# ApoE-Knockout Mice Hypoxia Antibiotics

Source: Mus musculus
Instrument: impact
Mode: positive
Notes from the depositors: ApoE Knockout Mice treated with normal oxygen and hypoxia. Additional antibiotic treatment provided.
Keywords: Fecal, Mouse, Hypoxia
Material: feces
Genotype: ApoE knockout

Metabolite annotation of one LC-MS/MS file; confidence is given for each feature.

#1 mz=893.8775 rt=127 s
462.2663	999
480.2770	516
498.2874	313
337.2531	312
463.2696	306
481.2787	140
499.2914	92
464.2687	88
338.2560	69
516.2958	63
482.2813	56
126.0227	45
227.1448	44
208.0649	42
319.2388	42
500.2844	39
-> Not annotated.

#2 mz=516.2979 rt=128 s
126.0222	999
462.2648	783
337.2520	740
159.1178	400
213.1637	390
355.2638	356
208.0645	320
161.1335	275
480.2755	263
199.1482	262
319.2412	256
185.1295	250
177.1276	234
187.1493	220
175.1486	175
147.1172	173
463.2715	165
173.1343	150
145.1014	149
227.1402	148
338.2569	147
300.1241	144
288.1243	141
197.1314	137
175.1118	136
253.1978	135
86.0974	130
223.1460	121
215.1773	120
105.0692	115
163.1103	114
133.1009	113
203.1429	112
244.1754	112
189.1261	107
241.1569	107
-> The ion is C26H46NO7S+. Class: Steroids and steroid derivatives. (p = 1.00).
Annotated peaks: m/z 86.0974 C5H12N+; m/z 105.0692 C8H9+; m/z 126.0222 C2H8NO3S+; m/z 133.1009 C10H13+; m/z 145.1014 C11H13+; m/z 147.1172 C11H15+; m/z 159.1178 C12H15+; m/z 161.1335 C12H17+; m/z 175.1118 C12H15O+; m/z 175.1486 C13H19+; m/z 177.1276 C12H17O+; m/z 187.1493 C14H19+; m/z 199.1482 C15H19+; m/z 203.1429 C14H19O+; m/z 208.0645 C7H14NO4S+; m/z 213.1637 C16H21+; m/z 253.1978 C16H29S+; m/z 319.2412 C24H31+; m/z 337.2520 C24H33O+; m/z 355.2638 C24H35O2+; m/z 463.2715 C23H43O7S+ (C3H3N lost)

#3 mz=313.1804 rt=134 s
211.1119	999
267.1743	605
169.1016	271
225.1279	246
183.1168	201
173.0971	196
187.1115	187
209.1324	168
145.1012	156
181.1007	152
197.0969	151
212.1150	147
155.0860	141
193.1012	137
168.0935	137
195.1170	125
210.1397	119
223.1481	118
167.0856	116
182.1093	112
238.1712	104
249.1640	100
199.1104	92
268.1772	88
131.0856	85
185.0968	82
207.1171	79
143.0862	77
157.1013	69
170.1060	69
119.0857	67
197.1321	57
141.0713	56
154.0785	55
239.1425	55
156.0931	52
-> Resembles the [M+H-H2O]+ spectrum of 9-hydroxy-1,4a-dimethyl-7-propan-2-yl-2,3,4,9,10,10a-hexahydrophenanthrene-1-carboxylic acid (CC(C)c1ccc2c(c1)C(O)CC1C(C)(C(=O)O)CCCC21C, m/z 299.2006); the precursor differs by +O -H2. Ion formula C20H25O3+. The scaffold is a hypothesis.
Annotated peaks: m/z 131.0856 C10H11+; m/z 141.0713 C11H9+; m/z 143.0862 C11H11+; m/z 145.1012 C11H13+; m/z 155.0860 C12H11+; m/z 157.1013 C12H13+; m/z 167.0856 C13H11+; m/z 168.0935 C13H12+•; m/z 169.1016 C13H13+; m/z 173.0971 C12H13O+; m/z 181.1007 C14H13+; m/z 182.1093 C14H14+•; m/z 183.1168 C14H15+; m/z 185.0968 C13H13O+; m/z 187.1115 C13H15O+; m/z 195.1170 C15H15+; m/z 197.0969 C14H13O+; m/z 197.1321 C15H17+; m/z 209.1324 C16H17+; m/z 210.1397 C16H18+•; m/z 211.1119 C15H15O+; m/z 223.1481 C17H19+ (C3H6O3 lost); m/z 225.1279 C16H17O+ (C4H8O2 lost); m/z 239.1425 C17H19O+ (C3H6O2 lost); m/z 267.1743 C19H23O+ (CH2O2 lost)

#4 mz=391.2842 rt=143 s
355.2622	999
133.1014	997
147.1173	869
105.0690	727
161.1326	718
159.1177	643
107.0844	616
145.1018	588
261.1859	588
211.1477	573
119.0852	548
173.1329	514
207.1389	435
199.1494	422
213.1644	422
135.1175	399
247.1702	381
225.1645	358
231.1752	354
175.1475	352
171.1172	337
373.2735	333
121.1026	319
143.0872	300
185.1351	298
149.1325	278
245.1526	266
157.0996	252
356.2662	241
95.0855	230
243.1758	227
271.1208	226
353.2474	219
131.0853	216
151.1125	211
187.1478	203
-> The ion is C24H39O4+. (p = 1.00).
Annotated peaks: m/z 95.0855 C7H11+; m/z 119.0852 C9H11+; m/z 131.0853 C10H11+; m/z 133.1014 C10H13+; m/z 135.1175 C10H15+; m/z 145.1018 C11H13+; m/z 147.1173 C11H15+; m/z 149.1325 C11H17+; m/z 151.1125 C10H15O+; m/z 159.1177 C12H15+; m/z 161.1326 C12H17+; m/z 171.1172 C13H15+; m/z 173.1329 C13H17+; m/z 175.1475 C13H19+; m/z 187.1478 C14H19+; m/z 199.1494 C15H19+; m/z 207.1389 C13H19O2+; m/z 211.1477 C16H19+; m/z 213.1644 C16H21+; m/z 231.1752 C16H23O+; m/z 243.1758 C17H23O+; m/z 247.1702 C16H23O2+; m/z 261.1859 C17H25O2+; m/z 355.2622 C24H35O2+ (2 H2O lost); m/z 373.2735 C24H37O3+ (H2O lost)

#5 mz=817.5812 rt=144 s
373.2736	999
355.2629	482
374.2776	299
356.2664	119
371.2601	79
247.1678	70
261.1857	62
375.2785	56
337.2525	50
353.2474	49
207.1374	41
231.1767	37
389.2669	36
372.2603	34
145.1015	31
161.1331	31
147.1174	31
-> The ion is C48H81O10+. (p = 1.00).
Structure candidates for C24H40O5 [2M+H]+, most likely first: cholic acid, CC(CCC(=O)O)C1CCC2C3C(O)CC4CC(O)CCC4(C)C3CC(O)C12C, p=30%; none of these, p=70%
Annotated peaks: m/z 207.1374 C13H19O2+; m/z 261.1857 C17H25O2+; m/z 337.2525 C24H33O+; m/z 353.2474 C24H33O2+; m/z 355.2629 C24H35O2+; m/z 371.2601 C24H35O3+; m/z 373.2736 C24H37O3+

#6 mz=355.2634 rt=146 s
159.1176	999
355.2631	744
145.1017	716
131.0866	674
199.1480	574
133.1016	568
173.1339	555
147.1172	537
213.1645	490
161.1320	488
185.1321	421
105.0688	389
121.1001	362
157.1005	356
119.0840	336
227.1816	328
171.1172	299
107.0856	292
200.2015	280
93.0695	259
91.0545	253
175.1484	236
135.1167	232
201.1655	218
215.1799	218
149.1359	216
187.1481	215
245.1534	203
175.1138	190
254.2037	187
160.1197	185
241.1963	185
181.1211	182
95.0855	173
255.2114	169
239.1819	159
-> The ion is C24H35O2+. Class: Steroids and steroid derivatives. Possibly formed in the source. (p = 1.00).
Annotated peaks: m/z 91.0545 C7H7+; m/z 93.0695 C7H9+; m/z 95.0855 C7H11+; m/z 107.0856 C8H11+; m/z 131.0866 C10H11+; m/z 133.1016 C10H13+; m/z 135.1167 C10H15+; m/z 145.1017 C11H13+; m/z 147.1172 C11H15+; m/z 159.1176 C12H15+; m/z 161.1320 C12H17+; m/z 171.1172 C13H15+; m/z 173.1339 C13H17+; m/z 175.1484 C13H19+; m/z 185.1321 C14H17+; m/z 187.1481 C14H19+; m/z 199.1480 C15H19+; m/z 201.1655 C15H21+; m/z 213.1645 C16H21+; m/z 215.1799 C16H23+; m/z 241.1963 C18H25+; m/z 245.1534 C16H21O2+; m/z 254.2037 C19H26+•; m/z 255.2114 C19H27+; m/z 355.2631 C24H35O2+ (precursor)

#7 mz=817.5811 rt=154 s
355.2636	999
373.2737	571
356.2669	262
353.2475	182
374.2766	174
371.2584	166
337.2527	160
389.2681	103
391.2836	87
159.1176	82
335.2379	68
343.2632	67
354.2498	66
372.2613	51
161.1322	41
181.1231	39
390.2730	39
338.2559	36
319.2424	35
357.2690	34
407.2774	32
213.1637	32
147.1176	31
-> The ion is C48H81O10+. (p = 1.00).
Annotated peaks: m/z 159.1176 C12H15+; m/z 161.1322 C12H17+; m/z 335.2379 C24H31O+; m/z 337.2527 C24H33O+; m/z 343.2632 C23H35O2+; m/z 353.2475 C24H33O2+; m/z 355.2636 C24H35O2+; m/z 371.2584 C24H35O3+; m/z 373.2737 C24H37O3+; m/z 389.2681 C24H37O4+; m/z 391.2836 C24H39O4+

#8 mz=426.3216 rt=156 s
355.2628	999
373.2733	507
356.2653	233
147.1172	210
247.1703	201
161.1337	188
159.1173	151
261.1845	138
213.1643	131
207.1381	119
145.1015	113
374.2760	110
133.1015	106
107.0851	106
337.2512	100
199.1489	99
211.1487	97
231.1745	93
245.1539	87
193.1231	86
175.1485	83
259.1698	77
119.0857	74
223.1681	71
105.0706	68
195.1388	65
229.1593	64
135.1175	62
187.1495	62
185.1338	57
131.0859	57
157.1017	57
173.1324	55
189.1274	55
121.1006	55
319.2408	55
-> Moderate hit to cholic acid, CC(CCC(=O)O)C1CCC2C3C(O)CC4CC(O)CCC4(C)C3CC(O)C12C; C24H40O5 as [M+NH4]+. The formula is firmer than the structure.
Annotated peaks: m/z 105.0706 C8H9+; m/z 107.0851 C8H11+; m/z 119.0857 C9H11+; m/z 121.1006 C9H13+; m/z 131.0859 C10H11+; m/z 133.1015 C10H13+; m/z 135.1175 C10H15+; m/z 145.1015 C11H13+; m/z 147.1172 C11H15+; m/z 159.1173 C12H15+; m/z 161.1337 C12H17+; m/z 173.1324 C13H17+; m/z 175.1485 C13H19+; m/z 185.1338 C14H17+; m/z 187.1495 C14H19+; m/z 199.1489 C15H19+; m/z 207.1381 C13H19O2+; m/z 211.1487 C16H19+; m/z 213.1643 C16H21+; m/z 355.2628 C24H35O2+ (H9NO3 lost); m/z 373.2733 C24H37O3+ (2 H2O + NH3 lost)

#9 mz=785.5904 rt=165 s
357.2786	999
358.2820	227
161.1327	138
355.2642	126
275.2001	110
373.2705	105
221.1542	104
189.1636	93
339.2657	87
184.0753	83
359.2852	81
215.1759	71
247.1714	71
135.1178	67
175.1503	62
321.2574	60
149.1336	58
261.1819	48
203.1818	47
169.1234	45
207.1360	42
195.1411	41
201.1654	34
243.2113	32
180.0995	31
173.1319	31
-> The ion is C48H81O8+. (p = 1.00).
Structure candidates for C24H40O4 [2M+H]+, most likely first: Deoxycholic acid, CC(CCC(=O)O)C1CCC2C3CCC4CC(O)CCC4(C)C3CC(O)C12C, p=30%; ChenoDeoxyCholic acid, CC(CCC(=O)O)C1CCC2C3C(O)CC4CC(O)CCC4(C)C3CCC12C, p=13%; Hyodeoxycholic acid, CC(CCC(=O)O)C1CCC2C3CC(O)C4CC(O)CCC4(C)C3CCC12C, p=5%; CC(CCC(=O)O)C1CCC2C3CCC4CC(O)CCC4(C)C3C(O)CC12C, p=4%; 1beta,3alpha-Dihydroxy-5beta-cholan-24-oic Acid, CC(CCC(=O)O)C1CCC2C3CCC4CC(O)CC(O)C4(C)C3CCC12C, p=3%; none of these, p=45%
Annotated peaks: m/z 135.1178 C10H15+; m/z 149.1336 C11H17+; m/z 161.1327 C12H17+; m/z 169.1234 C10H17O2+; m/z 189.1636 C14H21+; m/z 221.1542 C14H21O2+; m/z 247.1714 C16H23O2+; m/z 275.2001 C18H27O2+; m/z 321.2574 C24H33+; m/z 355.2642 C24H35O2+; m/z 357.2786 C24H37O2+

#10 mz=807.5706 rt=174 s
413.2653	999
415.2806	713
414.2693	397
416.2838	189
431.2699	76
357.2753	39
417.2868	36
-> The ion is C48H80NaO8+. Class: Steroids and steroid derivatives. (p = 1.00).
Annotated peaks: m/z 413.2653 C24H38NaO4+; m/z 415.2806 C24H40NaO4+

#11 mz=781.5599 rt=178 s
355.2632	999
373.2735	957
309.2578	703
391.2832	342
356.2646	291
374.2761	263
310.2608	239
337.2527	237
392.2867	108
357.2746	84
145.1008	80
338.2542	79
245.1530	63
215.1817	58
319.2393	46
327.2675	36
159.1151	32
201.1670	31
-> The ion is C48H77O8+. Class: Steroids and steroid derivatives. (p = 1.00).
Annotated peaks: m/z 145.1008 C11H13+; m/z 245.1530 C16H21O2+; m/z 309.2578 C23H33+; m/z 337.2527 C24H33O+; m/z 355.2632 C24H35O2+; m/z 373.2735 C24H37O3+; m/z 391.2832 C24H39O4+

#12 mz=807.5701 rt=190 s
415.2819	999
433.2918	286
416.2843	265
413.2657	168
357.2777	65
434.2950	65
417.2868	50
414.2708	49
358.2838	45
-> The ion is C48H80NaO8+. (p = 1.00).
Annotated peaks: m/z 413.2657 C24H38NaO4+; m/z 415.2819 C24H40NaO4+

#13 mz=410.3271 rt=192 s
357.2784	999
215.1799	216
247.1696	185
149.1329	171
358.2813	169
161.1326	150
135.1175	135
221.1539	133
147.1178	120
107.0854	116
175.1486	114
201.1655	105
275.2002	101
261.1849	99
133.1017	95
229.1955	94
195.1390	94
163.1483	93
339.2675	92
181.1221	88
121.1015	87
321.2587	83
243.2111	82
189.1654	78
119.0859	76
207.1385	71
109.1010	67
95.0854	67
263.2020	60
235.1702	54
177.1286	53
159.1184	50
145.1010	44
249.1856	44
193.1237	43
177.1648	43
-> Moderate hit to Deoxycholic acid, CC(CCC(=O)O)C1CCC2C3CCC4CC(O)CCC4(C)C3CC(O)C12C; C24H40O4 as [M+NH4]+. The formula is firmer than the structure. The spectrum does not separate it from ChenoDeoxyCholic acid (CC(CCC(=O)O)C1CCC2C3C(O)CC4CC(O)CCC4(C)C3CCC12C).
Annotated peaks: m/z 95.0854 C7H11+; m/z 107.0854 C8H11+; m/z 109.1010 C8H13+; m/z 119.0859 C9H11+; m/z 121.1015 C9H13+; m/z 133.1017 C10H13+; m/z 135.1175 C10H15+; m/z 145.1010 C11H13+; m/z 147.1178 C11H15+; m/z 149.1329 C11H17+; m/z 161.1326 C12H17+; m/z 163.1483 C12H19+; m/z 175.1486 C13H19+; m/z 181.1221 C11H17O2+; m/z 189.1654 C14H21+; m/z 195.1390 C12H19O2+; m/z 201.1655 C15H21+; m/z 215.1799 C16H23+; m/z 221.1539 C14H21O2+; m/z 321.2587 C24H33+ (H11NO4 lost); m/z 339.2675 C24H35O+ (H9NO3 lost); m/z 357.2784 C24H37O2+ (2 H2O + NH3 lost)

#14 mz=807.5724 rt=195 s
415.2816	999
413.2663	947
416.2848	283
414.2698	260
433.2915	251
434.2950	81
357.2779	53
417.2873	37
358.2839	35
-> The ion is C48H80NaO8+. Class: Steroids and steroid derivatives. (p = 1.00).
Annotated peaks: m/z 413.2663 C24H38NaO4+; m/z 415.2816 C24H40NaO4+

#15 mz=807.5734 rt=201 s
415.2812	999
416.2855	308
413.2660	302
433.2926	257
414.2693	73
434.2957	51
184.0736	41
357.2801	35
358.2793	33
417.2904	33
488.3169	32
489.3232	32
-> The ion is C48H80NaO8+. Class: Steroids and steroid derivatives. (p = 0.97).
Annotated peaks: m/z 413.2660 C24H38NaO4+; m/z 415.2812 C24H40NaO4+

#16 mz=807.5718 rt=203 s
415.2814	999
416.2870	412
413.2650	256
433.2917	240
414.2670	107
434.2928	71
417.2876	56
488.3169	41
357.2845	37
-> The ion is C48H80NaO8+. Class: Steroids and steroid derivatives. (p = 1.00).
Annotated peaks: m/z 413.2650 C24H38NaO4+; m/z 415.2814 C24H40NaO4+

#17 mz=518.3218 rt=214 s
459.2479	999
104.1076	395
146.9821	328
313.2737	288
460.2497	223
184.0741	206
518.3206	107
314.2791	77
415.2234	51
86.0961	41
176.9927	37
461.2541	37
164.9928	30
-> Tentative: LPC 16:0 (C24H50NO7P, [M+Na]+). Branching and the place of the chain on the backbone are not determined.
Annotated peaks: m/z 86.0961 C5H12N+; m/z 104.1076 C5H14NO+; m/z 146.9821 C2H5NaO4P+; m/z 176.9927 C3H7NaO5P+; m/z 313.2737 C19H37O3+; m/z 415.2234 C19H37NaO6P+; m/z 459.2479 C21H41NaO7P+ (C3H9N lost); m/z 518.3206 C24H50NNaO7P+ (precursor)

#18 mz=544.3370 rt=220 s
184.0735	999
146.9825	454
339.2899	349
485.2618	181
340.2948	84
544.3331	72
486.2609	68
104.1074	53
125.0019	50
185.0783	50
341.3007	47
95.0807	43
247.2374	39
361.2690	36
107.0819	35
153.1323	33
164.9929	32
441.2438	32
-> The ion is C26H52NNaO7P+. (p = 0.95).
Annotated peaks: m/z 104.1074 C5H14NO+; m/z 146.9825 C2H5NaO4P+; m/z 486.2609 C22H42NNaO7P+ (C4H10 lost); m/z 544.3331 C26H52NNaO7P+ (precursor)
